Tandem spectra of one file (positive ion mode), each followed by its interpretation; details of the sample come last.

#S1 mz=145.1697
{mz 58.0658 abund 5 C3H8N+ loss of C5H13N / mz 59.9411 abund 6 / mz 72.0813 abund 6 C4H10N+ loss of C4H11N / mz 84.9602 abund 18 / mz 100.0246 abund 8 / mz 100.0760 abund 9 / mz 100.1123 abund 100 C6H14N+ loss of C2H7N / mz 100.9672 abund 6 / mz 101.1157 abund 10 / mz 103.9558 abund 5 / mz 105.0036 abund 6 / mz 118.0350 abund 7 / mz 118.0651 abund 6 / mz 118.9674 abund 10 / mz 121.9661 abund 19 / mz 122.0193 abund 20 / mz 123.9642 abund 9 / mz 128.0192 abund 12}
Call: Ion C8H21N2+, likely [M+H]+ of C8H20N2; structure open. Class: Organonitrogen compounds. Estimated probability 0.90. Retention time: 46 s.
Ranked candidates for C8H20N2 [M+H]+: 30% N,N'-diethylbutane-1,4-diamine, CCNCCCCNCC | 70% none of these

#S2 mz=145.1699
{mz 58.0658 abund 4 / mz 59.9411 abund 4 / mz 72.0814 abund 4 C4H10N+ loss of C4H11N / mz 84.9601 abund 20 / mz 97.0080 abund 5 / mz 99.0443 abund 5 / mz 100.0246 abund 4 / mz 100.0760 abund 11 / mz 100.1124 abund 100 C6H14N+ loss of C2H7N / mz 101.1157 abund 5 / mz 103.9560 abund 6 / mz 110.0088 abund 5 / mz 118.0350 abund 5 / mz 118.9675 abund 9 / mz 121.9661 abund 18 / mz 122.0193 abund 22 / mz 123.9644 abund 7 / mz 128.0193 abund 21}
Call: Ion C8H21N2+, likely [M+H]+ of C8H20N2; structure open. Class: Organonitrogen compounds. Estimated probability 0.91. Retention time: 61 s.

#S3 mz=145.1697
{mz 58.0658 abund 4 C3H8N+ loss of C5H13N / mz 72.0813 abund 9 C4H10N+ loss of C4H11N / mz 84.9601 abund 20 / mz 85.9635 abund 4 / mz 100.0245 abund 5 / mz 100.0760 abund 7 / mz 100.1123 abund 100 C6H14N+ loss of C2H7N / mz 101.1157 abund 8 / mz 103.9557 abund 4 / mz 117.9696 abund 4 / mz 118.0349 abund 4 / mz 118.9675 abund 6 / mz 121.9662 abund 19 / mz 122.0192 abund 16 / mz 123.9644 abund 9 / mz 128.0191 abund 13 / mz 128.0704 abund 6 / mz 145.1697 abund 5 C8H21N2+ precursor}
Call: Ion C8H21N2+, likely [M+H]+ of C8H20N2; structure open. Class: Organonitrogen compounds. Estimated probability 0.91. Retention time: 99 s.

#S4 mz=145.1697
{mz 58.0658 abund 4 C3H8N+ loss of C5H13N / mz 60.0815 abund 3 / mz 62.9297 abund 4 / mz 72.0813 abund 5 C4H10N+ loss of C4H11N / mz 81.0338 abund 3 / mz 84.9601 abund 17 / mz 100.0248 abund 6 / mz 100.0760 abund 8 / mz 100.1123 abund 100 C6H14N+ loss of C2H7N / mz 100.9568 abund 3 / mz 101.1157 abund 7 / mz 103.9559 abund 5 / mz 118.0348 abund 3 / mz 118.9673 abund 4 / mz 121.9661 abund 20 / mz 122.0192 abund 23 / mz 123.9644 abund 10 / mz 128.0192 abund 12}
Call: Ion C8H21N2+, likely [M+H]+ of C8H20N2; structure open. Class: Organonitrogen compounds. Estimated probability 0.91. Retention time: 109 s.
Ranked candidates for C8H20N2 [M+H]+: 27% N,N'-diethylbutane-1,4-diamine, CCNCCCCNCC | 73% none of these

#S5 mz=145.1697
{mz 58.0658 abund 5 C3H8N+ loss of C5H13N / mz 72.0813 abund 6 C4H10N+ loss of C4H11N / mz 84.9602 abund 16 / mz 100.0760 abund 12 / mz 100.1124 abund 100 C6H14N+ loss of C2H7N / mz 101.1157 abund 8 / mz 103.9558 abund 5 / mz 116.9973 abund 4 / mz 118.0350 abund 4 / mz 118.0651 abund 6 / mz 118.9673 abund 4 / mz 121.9662 abund 20 / mz 122.0193 abund 20 / mz 123.9644 abund 8 / mz 124.0187 abund 3 / mz 128.0193 abund 9 / mz 128.0705 abund 6 / mz 128.1434 abund 4}
Call: Ion C8H21N2+, likely [M+H]+ of C8H20N2; structure open. Class: Organonitrogen compounds. Estimated probability 0.92. Retention time: 120 s.

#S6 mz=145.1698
{mz 58.0659 abund 6 C3H8N+ loss of C5H13N / mz 62.9298 abund 4 / mz 72.0814 abund 9 C4H10N+ loss of C4H11N / mz 84.9601 abund 11 / mz 100.0760 abund 10 / mz 100.1124 abund 100 C6H14N+ loss of C2H7N / mz 101.1157 abund 9 / mz 102.9705 abund 3 / mz 103.9559 abund 6 / mz 105.9543 abund 3 / mz 118.0348 abund 4 / mz 118.9674 abund 3 / mz 121.9662 abund 18 / mz 122.0192 abund 13 / mz 123.9644 abund 9 / mz 128.0194 abund 5 / mz 128.1435 abund 5 C8H18N+ loss of NH3 / mz 145.1700 abund 4 C8H21N2+ precursor}
Call: Ion C8H21N2+, likely [M+H]+ of C8H20N2; structure open. Class: Organonitrogen compounds. Estimated probability 0.92. Retention time: 130 s.
Ranked candidates for C8H20N2 [M+H]+: 28% N,N'-diethylbutane-1,4-diamine, CCNCCCCNCC | 72% none of these

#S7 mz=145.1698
{mz 58.0658 abund 6 C3H8N+ loss of C5H13N / mz 62.9298 abund 4 / mz 71.0498 abund 4 / mz 72.0813 abund 9 C4H10N+ loss of C4H11N / mz 84.9601 abund 13 / mz 100.0760 abund 8 / mz 100.1123 abund 100 C6H14N+ loss of C2H7N / mz 101.1157 abund 11 / mz 103.9558 abund 8 / mz 105.9538 abund 3 / mz 115.1185 abund 4 / mz 116.9972 abund 3 / mz 121.9661 abund 21 / mz 122.0192 abund 13 / mz 123.9643 abund 11 / mz 127.1117 abund 5 / mz 128.1433 abund 4 C8H18N+ loss of NH3 / mz 145.1698 abund 5 C8H21N2+ precursor}
Call: Ion C8H21N2+, likely [M+H]+ of C8H20N2; structure open. Class: Organonitrogen compounds. Estimated probability 0.93. Retention time: 140 s.
Ranked candidates for C8H20N2 [M+H]+: 28% N,N'-diethylbutane-1,4-diamine, CCNCCCCNCC | 72% none of these

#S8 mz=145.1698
{mz 55.0550 abund 4 C4H7+ loss of C4H14N2 / mz 58.0658 abund 7 C3H8N+ loss of C5H13N / mz 62.9297 abund 5 / mz 71.0498 abund 5 / mz 72.0814 abund 6 C4H10N+ loss of C4H11N / mz 84.9601 abund 12 / mz 100.0759 abund 6 / mz 100.1124 abund 100 C6H14N+ loss of C2H7N / mz 101.1157 abund 11 / mz 103.9560 abund 5 / mz 115.1187 abund 4 / mz 121.9662 abund 18 / mz 122.0192 abund 9 / mz 123.9643 abund 12 / mz 127.1116 abund 6 / mz 128.0191 abund 5 / mz 128.0703 abund 5 / mz 128.1435 abund 4}
Call: Ion C8H21N2+, likely [M+H]+ of C8H20N2; structure open. Class: Organonitrogen compounds. Estimated probability 0.92. Retention time: 151 s.
Ranked candidates for C8H20N2 [M+H]+: 28% N,N'-diethylbutane-1,4-diamine, CCNCCCCNCC | 72% none of these

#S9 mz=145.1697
{mz 55.0549 abund 3 / mz 58.0658 abund 8 C3H8N+ loss of C5H13N / mz 62.9297 abund 4 / mz 71.0497 abund 4 / mz 72.0813 abund 5 C4H10N+ loss of C4H11N / mz 84.9601 abund 6 / mz 100.0761 abund 6 / mz 100.1123 abund 100 C6H14N+ loss of C2H7N / mz 101.1157 abund 10 / mz 103.9558 abund 6 / mz 115.1185 abund 4 / mz 121.9662 abund 28 / mz 122.0192 abund 4 / mz 123.9642 abund 11 / mz 127.1118 abund 5 / mz 128.0194 abund 3 / mz 128.1432 abund 3 / mz 145.1699 abund 5 C8H21N2+ precursor}
Call: Ion C8H21N2+, likely [M+H]+ of C8H20N2; structure open. Class: Organonitrogen compounds. Estimated probability 0.92. Retention time: 161 s.
Ranked candidates for C8H20N2 [M+H]+: 28% N,N'-diethylbutane-1,4-diamine, CCNCCCCNCC | 72% none of these

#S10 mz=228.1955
{mz 55.0549 abund 21 C4H7+ / mz 67.0549 abund 27 C5H7+ / mz 69.0705 abund 18 C5H9+ / mz 81.0704 abund 38 C6H9+ / mz 83.0860 abund 40 C6H11+ / mz 90.9770 abund 12 / mz 93.0702 abund 15 C7H9+ / mz 95.0858 abund 100 C7H11+ / mz 97.1015 abund 32 C7H13+ / mz 109.1013 abund 61 C8H13+ / mz 119.0856 abund 20 C9H11+ / mz 133.1011 abund 23 C10H13+ loss of C3H13NO2 / mz 147.1166 abund 12 C11H15+ loss of C2H11NO2 / mz 151.1478 abund 11 C11H19+ loss of C2H7NO2 / mz 175.1478 abund 66 C13H19+ loss of 2 H2O + NH3 / mz 176.1509 abund 10 / mz 193.1584 abund 26 C13H21O+ loss of H2O + NH3 / mz 211.1688 abund 9 C13H23O2+ loss of NH3}
Call: The ion is C13H26NO2+. Class: Fatty Acyls. Estimated probability 1.00. Retention time: 239 s.

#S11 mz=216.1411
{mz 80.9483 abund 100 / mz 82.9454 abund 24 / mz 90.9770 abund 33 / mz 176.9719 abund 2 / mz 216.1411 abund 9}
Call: Unassigned. Retention time: 241 s.

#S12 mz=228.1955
{mz 55.0549 abund 21 C4H7+ / mz 67.0548 abund 23 C5H7+ / mz 69.0704 abund 20 C5H9+ / mz 81.0703 abund 48 C6H9+ / mz 83.0859 abund 38 C6H11+ / mz 90.9770 abund 40 / mz 95.0858 abund 100 C7H11+ / mz 96.0892 abund 14 / mz 97.1013 abund 32 C7H13+ / mz 109.1013 abund 65 C8H13+ / mz 119.0855 abund 17 C9H11+ / mz 119.9753 abund 16 / mz 133.1011 abund 30 C10H13+ loss of C3H13NO2 / mz 151.1478 abund 17 C11H19+ loss of C2H7NO2 / mz 163.9647 abund 18 / mz 175.1477 abund 58 C13H19+ loss of 2 H2O + NH3 / mz 176.1513 abund 16 / mz 193.1582 abund 24 C13H21O+ loss of H2O + NH3}
Call: The ion is C13H26NO2+. Class: Fatty Acyls. Estimated probability 1.00. Retention time: 271 s.

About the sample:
Acquired on: Q Exactive
Sample metadata: run type: blank
Data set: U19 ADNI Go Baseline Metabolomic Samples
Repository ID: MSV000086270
